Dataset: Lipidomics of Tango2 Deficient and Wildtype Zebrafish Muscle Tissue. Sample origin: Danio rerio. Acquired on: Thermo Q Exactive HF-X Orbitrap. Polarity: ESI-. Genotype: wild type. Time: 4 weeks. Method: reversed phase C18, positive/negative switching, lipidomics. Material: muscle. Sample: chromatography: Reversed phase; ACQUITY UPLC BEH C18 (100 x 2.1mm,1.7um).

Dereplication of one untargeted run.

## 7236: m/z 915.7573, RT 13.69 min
    78.9580 : 100
    154.9361 : 8
    161.9194 : 8
    168.0426 : 68 (C8H8O4-•)
    261.8852 : 8
    313.9851 : 8
    492.4155 : 8
    536.2003 : 8
    709.4114 : 26
    855.7324 : 49
Which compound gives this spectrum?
Fragments are those of a sphingomyelin. Mass fits SM 46:1;O2, C51H103N2O6P, as [M+HCOO]-.

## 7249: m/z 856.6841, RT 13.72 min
    60.9424 : 8
    78.9580 : 66
    140.0117 : 6 (C2H7NO4P-)
    168.0424 : 37
    281.2493 : 100 (C18H33O2-)
    281.2843 : 6
    283.2658 : 5 (C18H35O2-)
    367.3583 : 4
    395.3905 : 25 (C26H51O2-)
    686.1706 : 4
    701.9032 : 4
Identity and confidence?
PE 18:1_26:0, C49H96NO8P, [M-H]-; phosphatidylethanolamine by its class-specific fragments.

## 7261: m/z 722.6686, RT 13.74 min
    60.9411 : 18
    60.9441 : 10
    78.9580 : 23
    152.9956 : 34
    175.1278 : 11
    277.2179 : 83 (C18H29O2-)
    279.2335 : 100 (C18H31O2-)
    281.2497 : 48 (C18H33O2-)
    308.0675 : 10
    368.7305 : 11
    420.4221 : 16 (C28H54NO-)
    440.1566 : 12
    702.6054 : 17
What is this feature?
The ion is C45H88NO5-. Likely class: Sphingolipids. Another ion of the same compound would help confirm this. Confidence 0.93.

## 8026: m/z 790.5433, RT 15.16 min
    78.9580 : 31
    83.0418 : 23
    255.2341 : 39 (C16H31O2-)
    255.9720 : 26
    283.2654 : 79 (C18H35O2-)
    291.9366 : 25
    327.2345 : 100 (C22H31O2-)
    469.8579 : 25
Best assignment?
C45H77NO8P-; most likely C45H78NO8P as [M-H]-. No structure assigned. Likely class: Glycerophospholipids. Confidence 0.95.
